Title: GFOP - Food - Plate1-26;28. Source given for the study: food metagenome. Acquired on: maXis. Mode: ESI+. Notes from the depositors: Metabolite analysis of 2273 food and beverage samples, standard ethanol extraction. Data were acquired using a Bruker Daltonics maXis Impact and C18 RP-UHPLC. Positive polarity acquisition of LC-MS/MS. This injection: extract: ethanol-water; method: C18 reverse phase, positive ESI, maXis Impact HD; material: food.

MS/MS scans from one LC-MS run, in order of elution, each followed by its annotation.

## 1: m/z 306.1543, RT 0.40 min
128.107 141 C7H14NO+
144.101 235 C7H14NO2+
154.086 115 C8H12NO2+
156.101 349 C8H14NO2+
196.095 111 C10H14NO3+
214.107 645 C10H16NO4+ (C3H8O3 lost)
242.101 135 C11H16NO5+ (C2H8O2 lost)
270.133 999 C13H20NO5+ (2 H2O lost)
271.135 138
288.144 439 C13H22NO6+ (H2O lost)
-> Likely formula C13H23NO7 ([M+H]+, ion C13H24NO7+). Class: Carboxylic acids and derivatives. (p = 0.97).
Structure candidates for C13H23NO7 [M+H]+, most likely first: CCOC(=O)C1CCCN1CC(=O)C(O)C(O)C(O)CO (in silico), p=0.15; CCOC(=O)C1CCCN1CC1(O)OC(CO)C(O)C1O (in silico), p=0.03; CCOC(=O)C1CCCN1CC1(O)OCC(O)C(O)C1O (in silico), p=0.03; none of these, p=0.79

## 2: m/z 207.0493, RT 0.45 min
68.998 235 C3HO2+
101.023 467 C4H5O3+
111.007 999 C5H3O3+ (C2H8O4 lost)
119.034 110 C4H7O4+ (C3H4O3 lost)
125.023 68 C6H5O3+ (CH6O4 lost)
129.017 189 C5H5O4+ (C2H6O3 lost)
139.002 832
143.033 217 C6H7O4+ (CH2O2 + H2O lost)
164.047 102
192.041 92
-> Likely formula C7H10O7 ([M+H]+, ion C7H11O7+). Class: Carboxylic acids and derivatives. (p = 0.99).
Structure candidates for C7H10O7 [M+H]+, most likely first: 2-hydroxy-2-(2-methoxy-2-oxoethyl)butanedioic acid, COC(=O)CC(O)(CC(=O)O)C(=O)O, p=0.37; 3-Hydroxy-3-(methoxycarbonyl)pentanedioic acid, COC(=O)C(O)(CC(=O)O)CC(=O)O, p=0.06; none of these, p=0.57

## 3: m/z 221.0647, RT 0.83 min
68.998 148
87.008 64 C3H3O3+
111.007 891 C5H3O3+
115.038 103 C5H7O3+
129.017 254 C5H5O4+ (C3H8O3 lost)
133.048 69 C5H9O4+ (C3H4O3 lost)
139.001 999
140.004 53
157.013 74 C6H5O5+ (C2H8O2 lost)
157.048 141 C7H9O4+ (CH2O2 + H2O lost)
-> Likely formula C8H12O7 ([M+H]+, ion C8H13O7+). Class: Carboxylic acids and derivatives. (p = 1.00).
Structure candidates for C8H12O7 [M+H]+, most likely first: 2-(2-ethoxy-2-oxoethyl)-2-hydroxybutanedioic acid, CCOC(=O)CC(O)(CC(=O)O)C(=O)O, p=0.40; Citronensauredimethylester, COC(=O)CC(O)(CC(=O)OC)C(=O)O, p=0.04; 3-ethoxycarbonyl-3-hydroxypentanedioic acid, CCOC(=O)C(O)(CC(=O)O)CC(=O)O, p=0.03; none of these, p=0.53

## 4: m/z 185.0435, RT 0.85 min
68.998 275
111.007 999 C5H3O3+ (C3H6O2 lost)
112.011 46
139.002 343
-> Composition C8H9O5+; not identified further. (p = 1.00)

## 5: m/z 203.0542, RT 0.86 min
68.998 192
111.007 999 C5H3O3+ (C3H8O3 lost)
112.012 53
139.002 625
140.004 48
-> Likely formula C8H10O6 ([M+H]+, ion C8H11O6+). Class: Carboxylic acids and derivatives. (p = 0.90).
Structure candidates for C8H10O6 [M+H]+, most likely first: Ethyl aconitate, CCOC(=O)C=C(CC(=O)O)C(=O)O, p=0.30; 3-ethoxycarbonylpent-2-enedioic acid, CCOC(=O)C(=CC(=O)O)CC(=O)O, p=0.22; 2-(3-ethoxy-3-oxopropylidene)propanedioic acid, CCOC(=O)CC=C(C(=O)O)C(=O)O, p=0.05; none of these, p=0.43

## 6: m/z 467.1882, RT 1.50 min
287.126 92
305.135 999 C15H22NaO5+
306.140 138
467.189 319 C21H32NaO10+ (precursor)
-> Likely formula C21H32O10 ([M+Na]+, ion C21H32NaO10+). (p = 0.98)

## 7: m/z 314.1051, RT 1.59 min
105.069 331 C8H9+
133.064 612 C9H9O+
143.060 53
161.059 999 C10H9O2+
162.063 181
193.086 207 C11H13O3+
-> Composition C14H20NO5S+; not identified further. (p = 0.99)

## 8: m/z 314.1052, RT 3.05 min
105.069 177 C8H9+
115.054 47 C9H7+
133.064 503 C9H9O+
161.059 999 C10H9O2+
162.063 90
193.085 231 C11H13O3+
-> Composition C14H20NO5S+; not identified further. (p = 0.99)

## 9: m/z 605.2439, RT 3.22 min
133.064 191 C9H9O+
135.080 623 C9H11O+
161.058 999 C10H9O2+
187.111 345 C13H15O+
193.085 842 C11H13O3+
215.106 384 C14H15O2+
233.117 830 C14H17O3+
245.117 516 C15H17O3+
251.068 360 C16H11O3+
263.127 652 C15H19O4+
-> Likely formula C27H40O15 ([M+H]+, ion C27H41O15+). Class: Prenol lipids. (p = 0.94)

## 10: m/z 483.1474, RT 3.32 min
120.081 43
227.052 83 C8H12NaO6+
234.085 360 C11H15NaO4+•
235.092 334 C11H16NaO4+
271.041 134 C9H12NaO8+
379.135 42
397.147 293
439.158 706 C19H28NaO10+ (CO2 lost)
440.162 237
483.147 999 C20H28NaO12+ (precursor)
-> Likely formula C20H28O12 ([M+Na]+, ion C20H28NaO12+). (p = 0.98).
Structure candidates for C20H28O12 [M+Na]+, most likely first: COc1cc(CCCO)cc(OC)c1OC1OC(COC(=O)CC(=O)O)C(O)C(O)C1O (in silico), p=0.15; none of these, p=0.85

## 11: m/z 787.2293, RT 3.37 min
317.065 999 C16H13O7+
318.068 163
479.119 382
480.120 99
-> Composition C34H43O21+; not identified further. Class: Flavonoids. (p = 1.00).
Structure candidates, most likely first: COc1cc(-c2oc3cc(OC4OC(COC5OC(C)C(O)C(O)C5O)C(O)C(O)C4O)cc(O)c3c(=O)c2OC2OC(CO)C(O)C(O)C2O)ccc1O as [M+H]+, p=0.12; COc1cc(-c2oc3cc(OC4OC(CO)C(O)C(O)C4O)cc(O)c3c(=O)c2OC2OC(COC3OC(C)C(O)C(O)C3O)C(O)C(O)C2O)ccc1O as [M+H]+, p=0.08; COc1ccc(-c2oc3cc(OC4OC(CO)C(O)C(O)C4O)cc(O)c3c(=O)c2OC2OC(COC3OC(C)C(O)C(O)C3O)C(O)C(O)C2O)cc1O as [M+H]+, p=0.07; COc1cc(-c2[o+]c3cc(O)cc(OC4OC(CO)C(O)C(O)C4O)c3cc2OC2OC(COC3OC(C)C(O)C(O)C3O)C(O)C(O)C2O)cc(O)c1O as [M]+, p=0.07; none of these, p=0.66

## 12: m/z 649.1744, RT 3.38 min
301.070 16
319.084 16
320.084 24
331.098 165 C12H20NaO9+
332.096 18
341.063 105
342.068 19
483.112 61
484.103 23
649.174 999 C28H34NaO16+ (precursor)
-> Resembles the [M+Na]+ spectrum of Diosmin (COc1ccc(-c2cc(=O)c3c(O)cc(OC4OC(COC5OC(C)C(O)C(O)C5O)C(O)C(O)C4O)cc3o2)cc1O, m/z 631.1633); the precursor differs by +H2O. That gives C28H34NaO16+. Treat the relationship as a lead only.

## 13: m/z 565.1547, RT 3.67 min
283.060 494 C16H11O5+
313.070 999 C17H13O6+
314.074 185
337.070 327 C19H13O6+
367.084 168 C13H19O12+
379.080 212
397.095 271 C14H21O13+
398.095 104 C21H18O8+•
415.100 252 C21H19O9+
433.111 283 C21H21O10+
-> Likely formula C26H28O14 ([M+H]+, ion C26H29O14+). (p = 0.94).
Structure candidates for C26H28O14 [M+H]+, most likely first: O=c1cc(-c2ccc(O)cc2)oc2c(C3OC(CO)C(O)C(O)C3OC3OCC(O)C(O)C3O)c(O)cc(O)c12, p=0.34; Isovitexin 2''-O-arabinoside, O=c1cc(-c2ccc(O)cc2)oc2cc(O)c(C3OC(CO)C(O)C(O)C3OC3OCC(O)C(O)C3O)c(O)c12, p=0.13; none of these, p=0.53

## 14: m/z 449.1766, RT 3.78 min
287.124 999 C15H20NaO4+
288.128 188
449.179 382 C21H30NaO9+ (precursor)
-> Likely formula C21H30O9 ([M+Na]+, ion C21H30NaO9+). (p = 0.93)

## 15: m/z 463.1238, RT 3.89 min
313.070 913 C17H13O6+
314.075 138
339.084 116 C19H15O6+
343.081 999 C18H15O7+
344.083 190
353.100 157 C20H17O6+
367.082 336 C20H15O7+ (C2H8O4 lost)
379.080 153 C21H15O7+ (CH8O4 lost)
409.092 147 C22H17O8+ (3 H2O lost)
427.103 115 C22H19O9+ (2 H2O lost)
-> Composition C22H23O11+; not identified further. Class: Flavonoids. (p = 1.00)

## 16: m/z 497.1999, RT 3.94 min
183.150 53
217.130 39
227.054 39 C10H11O6+
245.066 62 C10H13O7+
249.142 45
289.052 274 C9H14NaO9+
411.200 138
453.210 373 C21H34NaO9+ (CO2 lost)
454.223 39
497.198 999 C22H34NaO11+ (precursor)
-> Likely formula C22H34O11 ([M+Na]+, ion C22H34NaO11+). (p = 0.93)

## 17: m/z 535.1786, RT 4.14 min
136.076 47
147.032 52
271.043 91 C11H11O8+
287.125 999
288.127 156
491.185 118 C23H32NaO10+ (CO2 lost)
535.182 273 C24H32NaO12+ (precursor)
-> Likely formula C24H32O12 ([M+Na]+, ion C24H32NaO12+). (p = 0.98)

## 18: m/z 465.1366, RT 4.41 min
201.052 52 C10H10NaO3+
216.074 555 C11H13NaO3+•
217.082 321 C11H14NaO3+
218.086 51
271.040 87 C9H12NaO8+
379.133 200 C17H24NaO8+ (C3H2O3 lost)
380.140 49
421.146 971 C19H26NaO9+ (CO2 lost)
422.150 230
465.136 999 C20H26NaO11+ (precursor)
-> Likely formula C20H26O11 ([M+Na]+, ion C20H26NaO11+). (p = 0.94).
Structure candidates for C20H26O11 [M+Na]+, most likely first: CC=Cc1cc(OC)c(OC2OC(COC(=O)CC(=O)O)C(O)C(O)C2O)c(OC)c1 (in silico), p=0.18; none of these, p=0.82

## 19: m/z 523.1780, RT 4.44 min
216.073 96 C11H13NaO3+•
217.089 60
329.081 193 C12H18NaO9+
379.135 86
461.176 144 C22H30NaO9+ (CH2O3 lost)
463.158 90
523.177 999 C23H32NaO12+ (precursor)
-> Likely formula C23H32O12 ([M+Na]+, ion C23H32NaO12+). Class: Saccharolipids. (p = 0.97).
Structure candidates for C23H32O12 [M+Na]+, most likely first: CC=Cc1cc(OC)c(OC2OC(COC(=O)CC(C)(O)CC(=O)O)C(O)C(O)C2O)c(OC)c1 (in silico), p=0.17; none of these, p=0.83

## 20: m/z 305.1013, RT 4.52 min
147.043 191 C9H7O2+
159.043 127 C10H7O2+
203.033 999 C11H7O4+ from *Oc1c2ccoc2cc2oc(=O)ccc12
204.038 132
305.103 87 C16H17O6+ (precursor)
-> [M+H]+ of Oxypeucedanin (C16H16O6); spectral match. CC(C)(O)C(O)COc1c2ccoc2cc2oc(=O)ccc12. Belongs to Coumarins and derivatives.

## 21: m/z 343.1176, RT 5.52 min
153.019 45
181.014 61
285.075 114 C16H13O5+ (C3H6O lost)
313.070 999 C17H13O6+ (C2H6 lost)
314.073 180
328.093 92
343.117 267 C19H19O6+ (precursor)
-> [M+H]+ of 6-Demethoxytangeretin (C19H18O6); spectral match. COc1ccc(-c2cc(=O)c3c(OC)cc(OC)c(OC)c3o2)cc1. Class: Phenylpropanoids and polyketides / Flavonoids.

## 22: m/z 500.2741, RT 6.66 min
120.965 291
164.008 278 C2H8NNaO4P+
195.002 59 C3H9NaO6P+
337.273 999 C21H37O3+
338.277 230
359.257 100
457.232 460 C21H39NaO7P+ (C2H5N lost)
458.234 151
473.192 85
500.269 87 C23H44NNaO7P+ (precursor)
-> [M+Na]+ of LPE 18:2, C23H44NO7P. (p = 0.92)

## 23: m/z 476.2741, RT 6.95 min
195.001 125 C3H9NaO6P+
313.271 328 C19H37O3+
314.273 71
415.220 118 C19H37NaO6P+ (C2H7NO lost)
433.233 999 C19H39NaO7P+ (C2H5N lost)
434.237 222
476.273 85 C21H44NNaO7P+ (precursor)
-> LPE 16:0, C21H44NO7P, [M+Na]+ (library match). The spectrum gives chain length, not branching or attachment site. (lysophosphatidylethanolamine)

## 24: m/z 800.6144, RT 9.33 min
184.071 165 C9H12O4+•
263.238 46
337.274 42
659.598 999 C43H79O4+
660.602 532 C39H83NO4P+
661.605 110
-> Composition C45H87NO8P+; not identified further. Class: Glycerophospholipids. (p = 1.00)

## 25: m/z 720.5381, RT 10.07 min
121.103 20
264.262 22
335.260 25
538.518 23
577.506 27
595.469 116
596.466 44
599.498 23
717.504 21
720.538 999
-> No annotation.

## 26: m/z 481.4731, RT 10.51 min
225.232 113 C14H29N2+
226.215 915 C14H28NO+
227.217 150
243.238 68
281.293 74 C18H37N2+
282.279 999 C18H36NO+
283.282 161
299.302 133 C18H39N2O+
-> Likely formula C30H60N2O2 ([M+H]+, ion C30H61N2O2+). (p = 0.97).
Structure candidates for C30H60N2O2 [M+H]+, most likely first: CCCCCCCCCCCCCCCC(=O)NCCNC(=O)CCCCCCCCCCC (in silico), p=0.18; none of these, p=0.82

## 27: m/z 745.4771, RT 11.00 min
121.101 81 C9H13+
148.996 999 C2H7NaO4P+
167.008 67 C2H9NaO5P+
465.232 118 C23H39NaO6P+
467.256 83
597.486 380
598.492 162
619.467 662
620.474 351
745.478 781 C41H71NaO8P+ (precursor)
-> Likely formula C41H71O8P ([M+Na]+, ion C41H71NaO8P+). Class: Glycerophospholipids. (p = 0.94).
Structure candidates for C41H71O8P [M+Na]+, most likely first: CCC=CCC=CCC=CCCCCCCCC(=O)OC(COC(=O)CCCCCCCC=CCC=CCCCCC)COP(=O)(O)OCC, p=0.30; none of these, p=0.70

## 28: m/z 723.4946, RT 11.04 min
135.115 119
137.129 59
183.040 98 C5H12O5P+
263.237 62 C18H31O+
335.259 76
337.274 67 C21H37O3+
597.488 999 C39H65O4+
598.490 440
599.496 85
685.434 64
-> Likely formula C41H71O8P ([M+H]+, ion C41H72O8P+). (p = 0.96).
Structure candidates for C41H71O8P [M+H]+, most likely first: CCC=CCC=CCC=CCCCCCCCC(=O)OC(COC(=O)CCCCCCCC=CCC=CCCCCC)COP(=O)(O)OCC, p=0.47; none of these, p=0.53

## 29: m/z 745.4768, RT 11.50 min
148.996 999 C2H7NaO4P+
167.008 53 C2H9NaO5P+
465.236 141
467.254 53
597.488 324 C39H65O4+
598.495 78
619.468 509
620.472 288
621.472 81
745.479 624 C41H71NaO8P+ (precursor)
-> Likely formula C41H71O8P ([M+Na]+, ion C41H71NaO8P+). Class: Glycerophospholipids. (p = 0.94).
Structure candidates for C41H71O8P [M+Na]+, most likely first: CCC=CCC=CCC=CCCCCCCCC(=O)OC(COC(=O)CCCCCCCC=CCC=CCCCCC)COP(=O)(O)OCC, p=0.30; none of these, p=0.70
